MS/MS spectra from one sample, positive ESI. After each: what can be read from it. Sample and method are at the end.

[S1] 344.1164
281.0841   100 C14H17O4S+ loss of CH5NO2
211.0789   57 C11H15O2S+
253.0893   44 C13H17O3S+ loss of C2H5NO3
327.0897   26 C15H19O6S+ loss of NH3
139.0213   17 C7H7OS+
155.0162   16 C7H7O2S+
83.0493   4 C5H7O+
263.0739   3
Annotation: Best ion formula, uncertain: C15H22NO6S+. RT 3.1 min.

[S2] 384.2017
191.0704   100 C11H11O3+
305.1382   63 C17H21O5+ loss of C2H9NO2
99.0441   61 C5H7O2+
349.1650   55 C19H25O6+ loss of H2O + NH3
113.0598   48 C6H9O2+
161.0963   38 C11H13O+
321.1698   35 C18H25O5+ loss of CH5NO2
89.0598   34 C4H9O2+
298.1030   34
367.1758   34 C19H27O7+ loss of NH3
Annotation: Likely formula C19H26O7 ([M+NH4]+, ion C19H30NO7+). RT 3.1 min.

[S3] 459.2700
317.2072   100 C15H29N2O5+
255.1704   63 C13H23N2O3+
169.0861   48 C9H13O3+
97.0649   28 C6H9O+
88.0394   22 C3H6NO2+
168.1384   14 C10H18NO+
273.1808   14 C13H25N2O4+
229.1911   7 C12H25N2O2+
212.1646   5 C12H22NO2+
187.0966   5 C9H15O4+
Annotation: Likely formula C22H38N2O8 ([M+H]+, ion C22H39N2O8+). RT 3.2 min.

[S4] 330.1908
101.0599   100 C5H9O2+
240.1596   72 C13H22NO3+ loss of C3H6O3
182.1178   39 C10H16NO2+
200.1282   28 C10H18NO3+
138.1279   28 C9H16N+
156.1386   27 C9H18NO+
180.1385   27 C11H18NO+
140.1071   26 C8H14NO+
97.1013   26 C7H13+
222.1492   25 C13H20NO2+
Annotation: Likely formula C16H27NO6 ([M+H]+, ion C16H28NO6+). RT 3.2 min.
Candidates for C16H27NO6 [M+H]+, with the chance of each: 0.27 Gabapentin enacarbil, CC(OC(=O)NCC1(CC(=O)O)CCCCC1)OC(=O)C(C)C | 0.04 2-[di(hexanoyl)amino]butanedioic acid, CCCCCC(=O)N(C(=O)CCCCC)C(CC(=O)O)C(=O)O | 0.69 other

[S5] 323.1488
277.1435   100 C16H21O4+ loss of CH2O2
113.0598   47 C6H9O2+
253.1074   36 C13H17O5+ loss of C4H6O
225.1128   35 C12H17O4+ loss of C5H6O2
145.0649   31 C10H9O+
87.0442   29 C4H7O2+
323.1460   28 precursor
114.0632   23
189.0912   21 C12H13O2+
161.0962   20 C11H13O+
Annotation: Ion formula C17H23O6+; adduct and structure open. RT 3.2 min.

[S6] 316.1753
113.0598   100 C6H9O2+
205.0862   37 C12H13O3+
267.1226   33 C14H19O5+ loss of CH7NO
87.0442   22 C4H7O2+
137.0598   11 C8H9O2+
88.0475   8
181.0860   6 C10H13O3+
267.1580   6
299.1486   4
101.0598   4
Annotation: Best ion formula, uncertain: C15H26NO6+. RT 3.2 min.

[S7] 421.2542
87.0442   100 C4H7O2+
273.1808   53 C13H25N2O4+
255.1703   47 C13H23N2O3+
168.1384   44 C10H18NO+
149.0810   19 C6H13O4+
317.2071   17 C15H29N2O5+
229.1909   10 C12H25N2O2+
88.0394   8 C3H6NO2+
98.0965   8 C6H12N+
185.1649   8 C10H21N2O+
Annotation: Likely formula C19H36N2O8 ([M+H]+, ion C19H37N2O8+). RT 3.2 min.

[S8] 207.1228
113.0598   100 C6H9O2+ loss of C3H10O3
87.0442   41 C4H7O2+
145.0861   20 C7H13O3+ loss of C2H6O2
131.0704   19 C6H11O3+ loss of C3H8O2
101.0598   11 C5H9O2+
175.0967   8 C8H15O4+ loss of CH4O
89.0598   5 C4H9O2+
119.0703   4
105.0547   4
99.0442   3
Annotation: Likely formula C9H18O5 ([M+H]+, ion C9H19O5+). RT 3.3 min.

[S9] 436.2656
113.0597   100 C6H9O2+
129.0547   41 C6H9O3+
255.1704   20 C13H23N2O3+
273.1808   11 C13H25N2O4+
168.1384   9 C10H18NO+
228.1596   5 C12H22NO3+
317.2071   4 C15H29N2O5+
145.0861   4
88.0394   3
184.1334   2
Annotation: Likely formula C19H34N2O8 ([M+NH4]+, ion C19H38N3O8+). RT 3.3 min.

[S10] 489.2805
217.1074   100 C10H17O5+
255.1706   91 C13H23N2O3+
199.0966   88 C10H15O4+
127.0755   67 C7H11O2+
273.1809   41 C13H25N2O4+
168.1385   28 C10H18NO+
427.2442   16 C21H35N2O7+ loss of C2H6O2
471.2725   15 C23H39N2O8+ loss of H2O
88.0395   13 C3H6NO2+
99.0804   11 C6H11O+
Annotation: Likely formula C23H40N2O9 ([M+H]+, ion C23H41N2O9+). RT 3.3 min.

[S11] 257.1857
168.1385   100 C10H18NO+ loss of C3H7NO2
98.0965   27 C6H12N+
102.0551   17 C4H8NO2+
112.0758   17 C6H10NO+
126.0915   14 C7H12NO+
185.1651   13 C10H21N2O+ loss of C3H4O2
126.1278   12 C8H16N+
229.1550   7 C11H21N2O3+ loss of C2H4
83.0857   6 C6H11+
112.1123   6 C7H14N+
Annotation: Likely formula C13H24N2O3 ([M+H]+, ion C13H25N2O3+). RT 3.3 min.

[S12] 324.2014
113.0598   100 C6H9O2+
145.0861   39 C7H13O3+
101.0598   21 C5H9O2+
275.1490   15 C13H23O6+ loss of CH7NO
261.1487   4
189.1122   4
324.1978   3
173.0963   3
307.1779   3
Annotation: Likely formula C14H26O7 ([M+NH4]+, ion C14H30NO7+). RT 3.4 min.

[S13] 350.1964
151.0755   100 C9H11O2+
223.1332   70 C13H19O3+
135.0805   61 C9H11O+
113.0598   5 C6H9O2+
179.1066   4
107.0493   3
219.1749   3
123.0442   2
Annotation: Best ion formula, uncertain: C19H28NO5+. RT 3.4 min.

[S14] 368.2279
113.0597   100 C6H9O2+
145.0860   65 C7H13O3+
101.0598   41 C5H9O2+
319.1752   7 C15H27O7+ loss of CH7NO
189.1122   5 C9H17O4+
351.2021   2
Annotation: Best ion formula, uncertain: C16H34NO8+. Another ion of the same compound would help confirm this. RT 3.4 min.

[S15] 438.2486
151.0754   100 C9H11O2+
177.0910   50 C11H13O2+
159.0805   28 C11H11O+
195.1016   11 C11H15O3+
271.1544   8 C14H23O5+
135.0804   8 C9H11O+
89.0598   6 C4H9O2+
311.1850   4
123.0440   3
133.0860   2
Annotation: Likely formula C23H32O7 ([M+NH4]+, ion C23H36NO7+). RT 3.5 min.

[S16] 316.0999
198.0373   100 C12H8NS+
316.1002   39 precursor
212.0529   33 C13H10NS+
240.0843   28 C15H14NS+ loss of C2H4O3
299.0971   20 C17H17NO2S+•
228.0479   6 C13H10NOS+ loss of C4H8O2
162.0373   4
199.0450   3
225.0610   3
Annotation: Likely formula C17H17NO3S ([M+H]+, ion C17H18NO3S+). RT 3.5 min.
Candidates for C17H17NO3S [M+H]+, with the chance of each: 0.17 2-hydroxyethyl 3-phenothiazin-10-ylpropanoate, O=C(CCN1c2ccccc2Sc2ccccc21)OCCO | 0.83 other

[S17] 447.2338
255.1701   100 C13H23N2O3+
447.2336   20 precursor
88.0393   19 C3H6NO2+
273.1805   11 C13H25N2O4+
229.1910   11 C12H25N2O2+
219.0863   10 C9H15O6+
212.1644   8 C12H22NO2+
129.0545   8 C6H9O3+
157.0859   6 C8H13O3+
201.0756   6 C9H13O5+
Annotation: Best ion formula, uncertain: C20H35N2O9+. Another ion of the same compound would help confirm this. RT 3.5 min.

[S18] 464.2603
255.1703   100 C13H23N2O3+
447.2338   35 C20H35N2O9+ loss of NH3
273.1807   14 C13H25N2O4+
229.1911   11 C12H25N2O2+
88.0394   10 C3H6NO2+
219.0865   10 C9H15O6+
429.2231   8 C20H33N2O8+ loss of H2O + NH3
129.0546   6 C6H9O3+
212.1645   5 C12H22NO2+
201.0757   5 C9H13O5+
Annotation: Best ion formula, uncertain: C20H38N3O9+. Another ion of the same compound would help confirm this. RT 3.5 min.

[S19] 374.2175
113.0597   100 C6H9O2+
131.0704   53 C6H11O3+
121.0648   48 C8H9O+
271.1540   32 C14H23O5+
165.0911   31 C10H13O2+
175.0966   18 C8H15O4+
89.0598   16 C4H9O2+
251.1278   14
189.0911   10 C12H13O2+
133.0860   10 C6H13O3+
Annotation: Best ion formula, uncertain: C18H32NO7+. RT 3.5 min.

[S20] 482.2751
151.0754   100 C9H11O2+
177.0911   50 C11H13O2+
159.0805   21 C11H11O+
315.1823   16 C19H25NO3+•
89.0598   14 C4H9O2+
135.0804   12 C9H11O+
133.0860   9 C6H13O3+
355.2116   7 C19H31O6+
221.1175   5 C13H17O3+
161.0961   4 C11H13O+
Annotation: Likely formula C25H36O8 ([M+NH4]+, ion C25H40NO8+). RT 3.5 min.

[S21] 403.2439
85.0649   100 C5H9O+
157.0861   100 C8H13O3+
359.2543   89 C18H35N2O5+ loss of CO2
255.1704   82 C13H23N2O3+
229.1912   74 C12H25N2O2+
185.1649   52 C10H21N2O+
142.1592   45 C9H20N+
212.1646   42 C12H22NO2+
273.1808   41 C13H25N2O4+
113.0597   30 C6H9O2+
Annotation: Likely formula C19H34N2O7 ([M+H]+, ion C19H35N2O7+). RT 3.6 min.

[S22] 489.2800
217.1072   100 C10H17O5+
255.1702   95 C13H23N2O3+
199.0964   87 C10H15O4+
127.0753   83 C7H11O2+
168.1383   39 C10H18NO+
273.1806   36 C13H25N2O4+
88.0393   16 C3H6NO2+
99.0804   13 C6H11O+
471.2700   13 C23H39N2O8+ loss of H2O
427.2438   11 C21H35N2O7+ loss of C2H6O2
Annotation: Likely formula C23H40N2O9 ([M+H]+, ion C23H41N2O9+). RT 3.8 min.

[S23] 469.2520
469.2522   100 precursor
383.2154   45 C17H32N2NaO6+ loss of C4H6O2
113.0597   11 C6H9O2+
381.2363   5 C18H34N2NaO5+ loss of C3H4O3
277.1519   5 C13H22N2NaO3+
129.0522   3 C4H10NaO3+
425.2628   2 C20H38N2NaO6+ loss of CO2
255.1702   1
339.1893   1
Annotation: Likely formula C21H38N2O8 ([M+Na]+, ion C21H38N2NaO8+). RT 3.8 min.

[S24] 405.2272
135.0804   100 C9H11O+
223.1330   94 C13H19O3+
115.0754   12 C6H11O2+
107.0491   7 C7H7O+
131.0704   3
161.0962   3
89.0598   2
Annotation: Ion formula C23H33O6+; adduct and structure open. RT 3.8 min.

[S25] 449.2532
135.0804   100 C9H11O+
223.1330   84 C13H19O3+
179.1067   69 C11H15O2+
267.1589   13 C15H23O4+
89.0598   9
107.0491   8 C7H7O+
133.0860   6
161.0962   6 C11H13O+
Annotation: Likely formula C25H36O7 ([M+H]+, ion C25H37O7+). RT 3.8 min.
Candidates for C25H36O7 [M+H]+, with the chance of each: 0.14 CC(C)(c1ccc(OCCOCCO)cc1)c1ccc(OCCOCCOCCO)cc1 (in silico) | 0.07 CC(C)(c1ccc(OCCOCCO)cc1)c1ccc(OCCOCCO)c(CCO)c1 | 0.05 CC(C)(c1ccc(OCCO)cc1)c1ccc(OCCOCCOCCOCCO)cc1 (in silico) | 0.74 other

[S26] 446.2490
255.1705   100 C13H23N2O3+
113.0598   13 C6H9O2+
201.0758   13 C9H13O5+
429.2231   12 C20H33N2O8+ loss of NH3
229.1912   11 C12H25N2O2+
273.1806   10 C13H25N2O4+
88.0394   10 C3H6NO2+
317.2068   9 C15H29N2O5+
157.0496   7 C7H9O4+
212.1645   5 C12H22NO2+
Annotation: Ion formula C20H36N3O8+; adduct and structure open. RT 3.9 min.

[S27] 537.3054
267.1591   100 C15H23O4+
135.0805   53 C9H11O+
311.1851   49 C17H27O5+
89.0598   48 C4H9O2+
133.0860   38 C6H13O3+
161.0963   24 C11H13O+
223.1332   19 C13H19O3+
205.1225   7 C13H17O2+
133.0651   6 C9H9O+
177.1126   4 C8H17O4+
Annotation: Likely formula C29H44O9 ([M+H]+, ion C29H45O9+). RT 3.9 min.
Candidates for C29H44O9 [M+H]+, with the chance of each: 0.19 CC(C)(c1ccc(OCCOCCOCCO)cc1)c1ccc(OCCOCCOCCOCCO)cc1 (in silico) | 0.07 CC(C)(c1ccc(OCCOCCOCCO)cc1)c1ccc(OCCOCCOCCO)c(CCO)c1 | 0.74 other

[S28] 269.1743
121.0649   100 C8H9O+
163.1118   33 C11H15O+
89.0598   30
207.1381   24 C13H19O2+ loss of C2H6O2
133.0860   10
251.2006   10
93.0701   8
269.1736   7 precursor
147.0809   6
237.0584   5
Annotation: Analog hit: 2-[2-(2-Propoxyethoxy)ethoxy]ethanol | CCCOCCOCCOCCO | [M+H]+ | delta +76.0313 | +C6H4. 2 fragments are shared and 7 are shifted. Ion C15H25O4+, neutral C15H24O4. Treat the relationship as a lead only. RT 3.9 min.

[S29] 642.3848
89.0597   100 C4H9O2+
311.1848   99 C17H27O5+
267.1588   76 C15H23O4+
161.0961   76 C11H13O+
135.0803   66 C9H11O+
133.0859   65 C6H13O3+
355.2116   59 C19H31O6+
205.1223   30 C13H17O2+
223.1329   22 C13H19O3+
121.0648   16 C8H9O+
Annotation: Likely formula C33H52O11 ([M+NH4]+, ion C33H56NO11+). RT 4.0 min.
Candidates for C33H52O11 [M+NH4]+, with the chance of each: 0.19 CC(C)(c1ccc(OCCOCCOCCOCCO)cc1)c1ccc(OCCOCCOCCOCCOCCO)cc1 (in silico) | 0.81 other

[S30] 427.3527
427.3527   100 precursor
113.0596   92 C6H9O2+
130.1589   18 C8H20N+
131.0701   3
212.1644   3
297.2892   2
Annotation: Best ion formula, uncertain: C24H47N2O4+. RT 4.0 min.

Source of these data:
Species: Homo sapiens
Mass spectrometer: Q Exactive
Preparation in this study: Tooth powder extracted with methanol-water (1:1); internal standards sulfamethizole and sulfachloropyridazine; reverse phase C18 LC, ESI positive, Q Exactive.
Material: tooth powder
Extract: methanol-water (1:1)
Clinical group: no disease reported
Method: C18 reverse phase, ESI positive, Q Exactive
Dataset: phase2 1000 teeth
MassIVE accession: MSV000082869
